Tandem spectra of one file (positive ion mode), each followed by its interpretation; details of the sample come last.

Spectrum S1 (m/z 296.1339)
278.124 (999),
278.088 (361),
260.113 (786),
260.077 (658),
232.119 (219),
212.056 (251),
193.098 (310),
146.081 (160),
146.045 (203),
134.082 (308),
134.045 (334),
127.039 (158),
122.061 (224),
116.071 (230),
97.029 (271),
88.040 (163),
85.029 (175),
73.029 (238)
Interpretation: Likely formula C11H21NO8 ([M+H]+, ion C11H22NO8+). Confidence 0.94. Eluted at 1.6 min.
Peak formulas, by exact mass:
- 278.124 C11H20NO7+ (H2O lost)
- 260.113 C11H18NO6+ (2 H2O lost)
- 232.119 C10H18NO5+ (CH2O2 + H2O lost)
- 212.056 C9H10NO5+ (C2H12O3 lost)
- 146.081 C6H12NO3+
- 146.045 C5H8NO4+
- 134.082 C5H12NO3+
- 134.045 C4H8NO4+
- 127.039 C6H7O3+
- 122.061 C7H8NO+
- 116.071 C5H10NO2+
- 97.029 C5H5O2+
- 88.040 C3H6NO2+
- 85.029 C4H5O2+
- 73.029 C3H5O2+

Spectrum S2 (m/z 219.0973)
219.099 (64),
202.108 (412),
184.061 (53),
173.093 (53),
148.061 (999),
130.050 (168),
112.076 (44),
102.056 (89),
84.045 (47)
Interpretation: Likely formula C8H14N2O5 ([M+H]+, ion C8H15N2O5+). Confidence 1.00. Eluted at 1.6 min.
Ranked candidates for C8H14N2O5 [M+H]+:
- Alanine glutamate, CC(N)C(=O)NC(CCC(=O)O)C(=O)O (0.11)
- not listed (0.89)
Peak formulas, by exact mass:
- 219.099 precursor
- 184.061 C8H10NO4+ (H2O + NH3 lost)
- 173.093 C7H13N2O3+ (CH2O2 lost)
- 148.061 C5H10NO4+ (C3H5NO lost)
- 130.050 C5H8NO3+ (C3H7NO2 lost)
- 112.076 C6H10NO+
- 102.056 C4H8NO2+
- 84.045 C4H6NO+

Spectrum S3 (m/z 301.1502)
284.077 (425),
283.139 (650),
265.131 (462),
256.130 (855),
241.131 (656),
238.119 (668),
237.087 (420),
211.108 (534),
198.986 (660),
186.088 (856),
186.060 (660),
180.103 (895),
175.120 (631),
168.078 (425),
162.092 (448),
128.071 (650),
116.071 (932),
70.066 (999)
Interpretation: No annotation. Eluted at 1.6 min.

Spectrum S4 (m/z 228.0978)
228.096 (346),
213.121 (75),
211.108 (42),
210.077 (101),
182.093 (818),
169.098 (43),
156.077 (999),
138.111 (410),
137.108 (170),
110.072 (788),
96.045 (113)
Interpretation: Composition C9H14N3O4+; not identified further. Likely class: Carboxylic acids and derivatives. Confidence 1.00. Eluted at 1.7 min.
Peak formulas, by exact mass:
- 228.096 precursor
- 182.093 C8H12N3O2+ (CH2O2 lost)
- 169.098 C8H13N2O2+ (CHNO2 lost)
- 156.077 C6H10N3O2+ (C3H4O2 lost)
- 137.108 C8H13N2+ (CHNO4 lost)
- 110.072 C5H8N3+
- 96.045 C5H6NO+

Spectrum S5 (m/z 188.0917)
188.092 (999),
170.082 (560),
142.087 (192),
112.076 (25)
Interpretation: Composition C8H14NO4+; not identified further. Confidence 1.00. Eluted at 1.6 min.
Peak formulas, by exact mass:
- 188.092 precursor
- 170.082 C8H12NO3+ (H2O lost)
- 142.087 C7H12NO2+ (CH2O2 lost)
- 112.076 C6H10NO+ (C2H4O3 lost)

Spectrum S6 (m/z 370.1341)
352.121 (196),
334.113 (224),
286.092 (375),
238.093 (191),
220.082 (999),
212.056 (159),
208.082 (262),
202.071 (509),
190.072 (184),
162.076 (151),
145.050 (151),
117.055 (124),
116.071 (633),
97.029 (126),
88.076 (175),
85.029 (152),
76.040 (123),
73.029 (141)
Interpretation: Likely formula C13H23NO11 ([M+H]+, ion C13H24NO11+). Confidence 0.93. Eluted at 1.6 min.
Peak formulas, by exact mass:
- 286.092 C12H16NO7+ (CH8O4 lost)
- 238.093 C8H16NO7+
- 220.082 C8H14NO6+
- 208.082 C7H14NO6+
- 202.071 C8H12NO5+
- 190.072 C7H12NO5+
- 162.076 C6H12NO4+
- 145.050 C6H9O4+
- 117.055 C5H9O3+
- 116.071 C5H10NO2+
- 97.029 C5H5O2+
- 88.076 C4H10NO+
- 85.029 C4H5O2+
- 76.040 C2H6NO2+
- 73.029 C3H5O2+

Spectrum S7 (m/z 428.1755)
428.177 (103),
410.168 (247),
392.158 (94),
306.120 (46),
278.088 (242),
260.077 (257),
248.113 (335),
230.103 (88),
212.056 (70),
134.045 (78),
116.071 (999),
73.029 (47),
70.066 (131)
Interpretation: Composition C16H30NO12+; not identified further. Confidence 0.99. Eluted at 1.6 min.
Peak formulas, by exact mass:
- 428.177 precursor
- 410.168 C16H28NO11+ (H2O lost)
- 392.158 C16H26NO10+ (2 H2O lost)
- 306.120 C12H20NO8+
- 278.088 C10H16NO8+
- 248.113 C10H18NO6+
- 230.103 C10H16NO5+
- 212.056 C9H10NO5+
- 134.045 C4H8NO4+
- 116.071 C5H10NO2+
- 73.029 C3H5O2+
- 70.066 C4H8N+

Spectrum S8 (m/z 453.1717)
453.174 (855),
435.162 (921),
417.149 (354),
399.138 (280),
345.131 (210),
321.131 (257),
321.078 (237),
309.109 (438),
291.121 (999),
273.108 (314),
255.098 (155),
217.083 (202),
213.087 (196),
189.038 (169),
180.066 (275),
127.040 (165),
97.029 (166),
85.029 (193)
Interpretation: Composition C17H29N2O12+; not identified further. Confidence 0.95. Eluted at 1.6 min.
Peak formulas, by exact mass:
- 453.174 precursor
- 435.162 C17H27N2O11+ (H2O lost)
- 345.131 C14H21N2O8+
- 321.131 C12H21N2O8+
- 321.078 C7H17N2O12+
- 309.109 C14H17N2O6+
- 291.121 C11H19N2O7+
- 273.108 C11H17N2O6+
- 217.083 C8H13N2O5+
- 213.087 C9H13N2O4+
- 180.066 C9H10NO3+
- 127.040 C6H7O3+
- 97.029 C5H5O2+
- 85.029 C4H5O2+

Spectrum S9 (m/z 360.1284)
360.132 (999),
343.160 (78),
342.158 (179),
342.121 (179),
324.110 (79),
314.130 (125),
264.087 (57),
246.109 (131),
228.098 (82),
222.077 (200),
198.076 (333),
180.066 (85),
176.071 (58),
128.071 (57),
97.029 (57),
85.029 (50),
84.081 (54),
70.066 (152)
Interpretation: Formula C15H21NO9 ([M+H]+), rings plus double bonds: 6. No structure assigned. Eluted at 1.7 min.
Peak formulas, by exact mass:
- 360.132 precursor
- 342.121 C15H20NO8+ (H2O lost)
- 324.110 C15H18NO7+ (2 H2O lost)
- 264.087 C13H14NO5+ (C2H8O4 lost)
- 222.077 C11H12NO4+
- 198.076 C9H12NO4+
- 180.066 C9H10NO3+
- 176.071 C10H10NO2+
- 128.071 C6H10NO2+
- 97.029 C5H5O2+
- 85.029 C4H5O2+
- 84.081 C5H10N+
- 70.066 C4H8N+

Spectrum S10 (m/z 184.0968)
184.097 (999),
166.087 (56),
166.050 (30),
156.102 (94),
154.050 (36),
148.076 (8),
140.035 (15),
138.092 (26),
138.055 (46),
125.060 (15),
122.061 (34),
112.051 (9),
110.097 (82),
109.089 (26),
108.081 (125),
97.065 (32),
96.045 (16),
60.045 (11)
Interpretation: Composition C9H14NO3+; not identified further. Confidence 0.99. Eluted at 1.7 min.
Peak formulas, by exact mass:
- 184.097 precursor
- 166.087 C9H12NO2+ (H2O lost)
- 156.102 C8H14NO2+ (CO lost)
- 154.050 C7H8NO3+ (C2H6 lost)
- 148.076 C9H10NO+ (2 H2O lost)
- 140.035 C6H6NO3+ (C3H8 lost)
- 138.092 C8H12NO+ (CH2O2 lost)
- 138.055 C7H8NO2+ (C2H6O lost)
- 125.060 C7H9O2+ (C2H5NO lost)
- 122.061 C7H8NO+ (C2H6O2 lost)
- 110.097 C7H12N+ (C2H2O3 lost)
- 108.081 C7H10N+ (C2H4O3 lost)
- 97.065 C6H9O+ (C3H5NO2 lost)
- 96.045 C5H6NO+ (C4H8O2 lost)
- 60.045 C2H6NO+

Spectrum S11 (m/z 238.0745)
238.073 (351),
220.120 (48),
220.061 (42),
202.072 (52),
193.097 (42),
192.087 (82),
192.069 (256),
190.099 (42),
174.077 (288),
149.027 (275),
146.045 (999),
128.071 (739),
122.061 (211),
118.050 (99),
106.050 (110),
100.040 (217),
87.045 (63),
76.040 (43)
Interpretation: Composition C8H16NO5S+; not identified further. Likely class: Carboxylic acids and derivatives. Confidence 0.98. Eluted at 1.6 min.
Peak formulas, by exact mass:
- 238.073 precursor
- 202.072 C8H12NO5+ (H4S lost)
- 192.087 C7H14NO5+ (CH2S lost)
- 192.069 C7H14NO3S+ (CH2O2 lost)
- 174.077 C7H12NO4+ (CH4OS lost)
- 149.027 C5H9O3S+ (C3H7NO2 lost)
- 146.045 C5H8NO4+ (C3H8OS lost)
- 128.071 C6H10NO2+
- 122.061 C7H8NO+
- 118.050 C4H8NO3+
- 106.050 C3H8NO3+
- 100.040 C4H6NO2+
- 87.045 C4H7O2+
- 76.040 C2H6NO2+

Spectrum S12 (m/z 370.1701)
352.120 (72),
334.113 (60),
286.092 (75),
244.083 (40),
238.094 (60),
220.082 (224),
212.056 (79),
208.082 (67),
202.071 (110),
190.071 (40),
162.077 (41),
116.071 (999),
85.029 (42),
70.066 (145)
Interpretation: Composition C14H28NO10+; not identified further. Confidence 0.97. Eluted at 1.6 min.
Peak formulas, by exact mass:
- 286.092 C12H16NO7+ (C2H12O3 lost)
- 238.094 C8H16NO7+
- 220.082 C8H14NO6+
- 208.082 C7H14NO6+
- 202.071 C8H12NO5+
- 190.071 C7H12NO5+
- 162.077 C6H12NO4+
- 116.071 C5H10NO2+
- 85.029 C4H5O2+
- 70.066 C4H8N+

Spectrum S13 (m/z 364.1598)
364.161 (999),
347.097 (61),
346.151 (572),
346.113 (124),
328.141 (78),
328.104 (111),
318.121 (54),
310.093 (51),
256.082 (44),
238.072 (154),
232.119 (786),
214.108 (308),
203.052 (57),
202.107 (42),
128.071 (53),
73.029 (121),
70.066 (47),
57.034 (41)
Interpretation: Composition C15H26NO9+; not identified further. Confidence 0.94. Eluted at 1.6 min.
Peak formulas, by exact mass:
- 364.161 precursor
- 346.151 C15H24NO8+ (H2O lost)
- 328.141 C15H22NO7+ (2 H2O lost)
- 318.121 C13H20NO8+ (C2H6O lost)
- 232.119 C10H18NO5+
- 214.108 C10H16NO4+
- 128.071 C6H10NO2+
- 73.029 C3H5O2+
- 70.066 C4H8N+
- 57.034 C3H5O+

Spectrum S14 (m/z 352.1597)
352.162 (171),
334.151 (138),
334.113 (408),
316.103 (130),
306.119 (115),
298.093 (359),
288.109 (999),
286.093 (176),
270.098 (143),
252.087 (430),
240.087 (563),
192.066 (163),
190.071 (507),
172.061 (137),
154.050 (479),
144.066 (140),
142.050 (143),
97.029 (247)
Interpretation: Composition C14H26NO9+; not identified further. This ion alone may not settle the call. Confidence 0.91. Eluted at 1.6 min.
Peak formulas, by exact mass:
- 352.162 precursor
- 334.151 C14H24NO8+ (H2O lost)
- 306.119 C12H20NO8+ (C2H6O lost)
- 288.109 C12H18NO7+ (C2H8O2 lost)
- 286.093 C12H16NO7+ (C2H10O2 lost)
- 270.098 C12H16NO6+ (C2H10O3 lost)
- 252.087 C12H14NO5+
- 240.087 C11H14NO5+
- 192.066 C10H10NO3+
- 190.071 C7H12NO5+
- 172.061 C7H10NO4+
- 154.050 C7H8NO3+
- 144.066 C6H10NO3+
- 142.050 C6H8NO3+
- 97.029 C5H5O2+

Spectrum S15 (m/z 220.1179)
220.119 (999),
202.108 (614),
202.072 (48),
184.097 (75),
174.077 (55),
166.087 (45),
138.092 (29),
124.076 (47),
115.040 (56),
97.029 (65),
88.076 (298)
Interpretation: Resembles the [M+H]+ spectrum of a known compound (CCNC(C=O)C(O)C(O)C(O)CO, m/z 208.1179); the precursor differs by +C. Likely C9H17NO5, observed as [M+H]+. The link is tentative. Eluted at 1.6 min.
Peak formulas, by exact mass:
- 220.119 precursor
- 202.108 C9H16NO4+ (H2O lost)
- 184.097 C9H14NO3+ (2 H2O lost)
- 166.087 C9H12NO2+ (3 H2O lost)
- 138.092 C8H12NO+ (CH6O4 lost)
- 124.076 C7H10NO+ (C2H8O4 lost)
- 97.029 C5H5O2+
- 88.076 C4H10NO+

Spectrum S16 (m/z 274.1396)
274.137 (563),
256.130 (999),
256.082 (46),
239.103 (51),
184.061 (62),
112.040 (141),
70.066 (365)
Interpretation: Composition C11H20N3O5+; not identified further. Confidence 0.99. Eluted at 1.7 min.
Peak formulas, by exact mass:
- 256.130 C11H18N3O4+ (H2O lost)
- 239.103 C11H15N2O4+ (H2O + NH3 lost)
- 184.061 C8H10NO4+ (C3H10N2O lost)
- 112.040 C5H6NO2+
- 70.066 C4H8N+

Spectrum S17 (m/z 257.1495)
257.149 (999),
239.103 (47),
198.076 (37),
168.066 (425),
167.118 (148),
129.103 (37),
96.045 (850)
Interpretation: No confident match or formula. Eluted at 1.6 min.

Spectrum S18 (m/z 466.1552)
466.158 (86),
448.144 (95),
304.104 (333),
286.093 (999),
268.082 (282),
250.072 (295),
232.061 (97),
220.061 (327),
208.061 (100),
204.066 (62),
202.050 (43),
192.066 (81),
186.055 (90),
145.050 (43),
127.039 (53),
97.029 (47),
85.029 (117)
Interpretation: Composition C18H28NO13+; not identified further. Likely class: Organooxygen compounds. Confidence 0.99. Eluted at 1.6 min.
Peak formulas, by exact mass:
- 466.158 precursor
- 304.104 C12H18NO8+
- 286.093 C12H16NO7+
- 268.082 C12H14NO6+
- 250.072 C12H12NO5+
- 232.061 C12H10NO4+
- 220.061 C11H10NO4+
- 208.061 C10H10NO4+
- 204.066 C11H10NO3+
- 202.050 C11H8NO3+
- 192.066 C10H10NO3+
- 186.055 C11H8NO2+
- 145.050 C6H9O4+
- 127.039 C6H7O3+
- 97.029 C5H5O2+
- 85.029 C4H5O2+

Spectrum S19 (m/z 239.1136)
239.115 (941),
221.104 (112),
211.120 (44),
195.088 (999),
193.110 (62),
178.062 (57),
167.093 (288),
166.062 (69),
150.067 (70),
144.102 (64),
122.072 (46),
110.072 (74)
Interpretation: Likely formula C10H14N4O3 ([M+H]+, ion C10H15N4O3+). Likely class: Carboxylic acids and derivatives. Confidence 0.88. Eluted at 1.6 min.
Ranked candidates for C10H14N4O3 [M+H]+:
- CC(O)C1NC(=O)C(Cc2cnc[nH]2)NC1=O (in silico) (0.16)
- not listed (0.84)
Peak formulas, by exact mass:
- 239.115 precursor
- 221.104 C10H13N4O2+ (H2O lost)
- 211.120 C9H15N4O2+ (CO lost)
- 195.088 C8H11N4O2+ (C2H4O lost)
- 193.110 C9H13N4O+ (CH2O2 lost)
- 178.062 C8H8N3O2+ (C2H7NO lost)
- 167.093 C7H11N4O+ (C3H4O2 lost)
- 166.062 C7H8N3O2+ (C3H7NO lost)
- 150.067 C7H8N3O+ (C3H7NO2 lost)
- 144.102 C7H14NO2+ (C3HN3O lost)
- 122.072 C6H8N3+
- 110.072 C5H8N3+

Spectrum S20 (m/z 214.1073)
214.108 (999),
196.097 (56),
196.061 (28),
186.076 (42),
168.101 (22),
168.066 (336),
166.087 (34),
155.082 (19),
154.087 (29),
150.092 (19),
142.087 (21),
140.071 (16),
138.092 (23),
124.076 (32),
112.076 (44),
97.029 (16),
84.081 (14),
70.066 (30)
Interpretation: Composition C10H16NO4+; not identified further. Confidence 1.00. Eluted at 1.6 min.
Peak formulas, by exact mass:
- 214.108 precursor
- 196.097 C10H14NO3+ (H2O lost)
- 186.076 C8H12NO4+ (C2H4 lost)
- 168.066 C8H10NO3+ (C2H6O lost)
- 166.087 C9H12NO2+ (CH4O2 lost)
- 154.087 C8H12NO2+ (C2H4O2 lost)
- 150.092 C9H12NO+ (CH2O2 + H2O lost)
- 142.087 C7H12NO2+ (C3H4O2 lost)
- 140.071 C7H10NO2+ (C3H6O2 lost)
- 138.092 C8H12NO+ (C2H4O3 lost)
- 124.076 C7H10NO+ (C3H6O3 lost)
- 112.076 C6H10NO+
- 97.029 C5H5O2+
- 84.081 C5H10N+
- 70.066 C4H8N+

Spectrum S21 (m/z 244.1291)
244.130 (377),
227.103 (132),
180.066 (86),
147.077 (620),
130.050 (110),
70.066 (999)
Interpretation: Composition C10H18N3O4+; not identified further. Likely class: Carboxylic acids and derivatives. Confidence 1.00. Eluted at 1.6 min.
Peak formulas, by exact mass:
- 244.130 precursor
- 227.103 C10H15N2O4+ (NH3 lost)
- 180.066 C9H10NO3+ (CH8N2O lost)
- 147.077 C5H11N2O3+ (C5H7NO lost)
- 130.050 C5H8NO3+
- 70.066 C4H8N+

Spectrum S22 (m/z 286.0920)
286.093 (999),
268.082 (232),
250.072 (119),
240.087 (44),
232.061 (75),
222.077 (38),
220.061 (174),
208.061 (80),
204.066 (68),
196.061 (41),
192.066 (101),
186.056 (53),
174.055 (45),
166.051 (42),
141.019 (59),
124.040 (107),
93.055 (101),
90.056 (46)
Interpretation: Composition C12H16NO7+; not identified further. Confidence 1.00. Eluted at 1.5 min.
Peak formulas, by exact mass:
- 286.093 precursor
- 268.082 C12H14NO6+ (H2O lost)
- 250.072 C12H12NO5+ (2 H2O lost)
- 240.087 C11H14NO5+ (CH2O2 lost)
- 232.061 C12H10NO4+ (3 H2O lost)
- 222.077 C11H12NO4+ (CH2O2 + H2O lost)
- 220.061 C11H10NO4+ (CH6O3 lost)
- 208.061 C10H10NO4+ (C2H6O3 lost)
- 204.066 C11H10NO3+ (CH6O4 lost)
- 196.061 C9H10NO4+ (C3H6O3 lost)
- 192.066 C10H10NO3+ (C2H6O4 lost)
- 186.056 C11H8NO2+
- 174.055 C10H8NO2+
- 166.051 C8H8NO3+
- 141.019 C6H5O4+
- 124.040 C6H6NO2+
- 93.055 C3H9O3+
- 90.056 C3H8NO2+

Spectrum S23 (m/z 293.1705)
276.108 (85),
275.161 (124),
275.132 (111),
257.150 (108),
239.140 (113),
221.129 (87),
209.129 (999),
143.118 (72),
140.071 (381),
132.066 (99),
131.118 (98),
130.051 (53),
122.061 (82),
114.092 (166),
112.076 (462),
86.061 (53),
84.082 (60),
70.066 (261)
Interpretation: Likely formula C12H24N2O6 ([M+H]+, ion C12H25N2O6+). Confidence 0.84. Eluted at 1.7 min.
Peak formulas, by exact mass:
- 275.161 C12H23N2O5+ (H2O lost)
- 257.150 C12H21N2O4+ (2 H2O lost)
- 239.140 C12H19N2O3+ (3 H2O lost)
- 221.129 C12H17N2O2+ (H8O4 lost)
- 209.129 C11H17N2O2+ (CH8O4 lost)
- 143.118 C7H15N2O+
- 140.071 C7H10NO2+
- 132.066 C5H10NO3+
- 131.118 C6H15N2O+
- 130.051 C5H8NO3+
- 122.061 C7H8NO+
- 114.092 C6H12NO+
- 112.076 C6H10NO+
- 86.061 C4H8NO+
- 84.082 C5H10N+
- 70.066 C4H8N+

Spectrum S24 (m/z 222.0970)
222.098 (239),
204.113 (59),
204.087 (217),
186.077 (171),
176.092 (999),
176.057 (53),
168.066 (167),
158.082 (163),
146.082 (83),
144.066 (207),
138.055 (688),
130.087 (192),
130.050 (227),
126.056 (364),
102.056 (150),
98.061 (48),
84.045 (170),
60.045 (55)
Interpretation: Likely formula C8H15NO6 ([M+H]+, ion C8H16NO6+). Confidence 0.98. Eluted at 1.6 min.
Peak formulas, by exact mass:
- 222.098 precursor
- 204.087 C8H14NO5+ (H2O lost)
- 186.077 C8H12NO4+ (2 H2O lost)
- 176.092 C7H14NO4+ (CH2O2 lost)
- 176.057 C6H10NO5+ (C2H6O lost)
- 168.066 C8H10NO3+ (3 H2O lost)
- 158.082 C7H12NO3+ (CH2O2 + H2O lost)
- 146.082 C6H12NO3+ (C2H4O3 lost)
- 144.066 C6H10NO3+ (C2H6O3 lost)
- 138.055 C7H8NO2+ (CH8O4 lost)
- 130.087 C6H12NO2+ (C2H4O4 lost)
- 130.050 C5H8NO3+ (C3H8O3 lost)
- 126.056 C6H8NO2+ (C2H8O4 lost)
- 102.056 C4H8NO2+
- 98.061 C5H8NO+
- 84.045 C4H6NO+
- 60.045 C2H6NO+

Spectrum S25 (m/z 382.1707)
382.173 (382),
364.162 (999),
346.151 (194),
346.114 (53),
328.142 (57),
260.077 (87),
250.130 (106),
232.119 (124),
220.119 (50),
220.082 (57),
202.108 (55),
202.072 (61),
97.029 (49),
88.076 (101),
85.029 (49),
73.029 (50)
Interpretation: Likely formula C15H27NO10 ([M+H]+, ion C15H28NO10+). Confidence 0.85. Eluted at 1.6 min.
Peak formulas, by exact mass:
- 382.173 precursor
- 364.162 C15H26NO9+ (H2O lost)
- 346.151 C15H24NO8+ (2 H2O lost)
- 250.130 C10H20NO6+
- 232.119 C10H18NO5+
- 220.119 C9H18NO5+
- 220.082 C8H14NO6+
- 202.108 C9H16NO4+
- 202.072 C8H12NO5+
- 97.029 C5H5O2+
- 88.076 C4H10NO+
- 85.029 C4H5O2+
- 73.029 C3H5O2+

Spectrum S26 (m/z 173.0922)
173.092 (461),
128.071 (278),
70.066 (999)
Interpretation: Composition C7H13N2O3+; not identified further. Likely class: Carboxylic acids and derivatives. Confidence 1.00. Eluted at 1.7 min.
Peak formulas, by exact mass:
- 173.092 precursor
- 128.071 C6H10NO2+ (CH3NO lost)
- 70.066 C4H8N+

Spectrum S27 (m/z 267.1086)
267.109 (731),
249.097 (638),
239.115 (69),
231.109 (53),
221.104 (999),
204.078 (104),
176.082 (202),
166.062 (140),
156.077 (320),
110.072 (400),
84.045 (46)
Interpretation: Composition C11H15N4O4+; not identified further. Likely class: Carboxylic acids and derivatives. Confidence 1.00. Eluted at 1.6 min.
Ranked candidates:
- O=C1CCC(C(=O)NC(Cc2cnc[nH]2)C(=O)O)N1 as [M+H]+ (0.06)
- Glutamylhistidine, NC(CCC(=O)O)C(=O)NC(Cc1c[nH]cn1)C(=O)O as [M+H-H2O]+ (0.06)
- not listed (0.88)
Peak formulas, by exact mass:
- 267.109 precursor
- 239.115 C10H15N4O3+ (CO lost)
- 221.104 C10H13N4O2+ (CH2O2 lost)
- 204.078 C10H10N3O2+ (CH5NO2 lost)
- 176.082 C9H10N3O+ (C2H5NO3 lost)
- 166.062 C7H8N3O2+
- 156.077 C6H10N3O2+
- 110.072 C5H8N3+
- 84.045 C4H6NO+

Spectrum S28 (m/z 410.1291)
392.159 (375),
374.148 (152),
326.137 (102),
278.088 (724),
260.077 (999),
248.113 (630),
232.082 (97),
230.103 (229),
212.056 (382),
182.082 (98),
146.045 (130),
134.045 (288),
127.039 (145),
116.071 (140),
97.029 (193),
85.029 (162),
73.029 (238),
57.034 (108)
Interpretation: Best ion formula, uncertain: C15H24NO12+. Confidence 0.82. Eluted at 1.6 min.
Peak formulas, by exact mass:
- 278.088 C10H16NO8+
- 260.077 C10H14NO7+
- 248.113 C10H18NO6+
- 232.082 C9H14NO6+
- 230.103 C10H16NO5+
- 212.056 C9H10NO5+
- 182.082 C9H12NO3+
- 146.045 C5H8NO4+
- 134.045 C4H8NO4+
- 127.039 C6H7O3+
- 116.071 C5H10NO2+
- 97.029 C5H5O2+
- 85.029 C4H5O2+
- 73.029 C3H5O2+
- 57.034 C3H5O+

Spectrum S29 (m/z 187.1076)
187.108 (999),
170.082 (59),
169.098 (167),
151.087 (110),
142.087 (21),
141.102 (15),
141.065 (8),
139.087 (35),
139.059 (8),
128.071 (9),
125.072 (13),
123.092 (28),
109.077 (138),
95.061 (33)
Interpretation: Likely formula C8H14N2O3 ([M+H]+, ion C8H15N2O3+). Likely class: Azoles. Confidence 0.91. Eluted at 1.6 min.
Peak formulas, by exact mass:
- 187.108 precursor
- 170.082 C8H12NO3+ (NH3 lost)
- 169.098 C8H13N2O2+ (H2O lost)
- 151.087 C8H11N2O+ (2 H2O lost)
- 142.087 C7H12NO2+ (CH3NO lost)
- 141.102 C7H13N2O+ (CH2O2 lost)
- 139.087 C7H11N2O+ (CH4O2 lost)
- 128.071 C6H10NO2+ (C2H5NO lost)
- 125.072 C6H9N2O+ (C2H6O2 lost)
- 123.092 C7H11N2+ (CH2O2 + H2O lost)
- 109.077 C6H9N2+ (C2H6O3 lost)
- 95.061 C5H7N2+ (C3H8O3 lost)

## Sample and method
Source given for the study: cereal vinegar sediment (food)
Acquired on: Q Exactive HF-X
Preparation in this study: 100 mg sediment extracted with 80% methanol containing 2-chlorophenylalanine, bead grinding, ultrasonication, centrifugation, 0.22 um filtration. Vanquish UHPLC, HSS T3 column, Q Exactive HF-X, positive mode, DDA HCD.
Material: cereal vinegar sediment
Method: positive mode, HSS T3, Q Exactive HF-X
Extract: 80% methanol
Dataset: LC-MS raw data for cereal vinegar sediments
Tags: cereal vinegar sediment, LC-MS
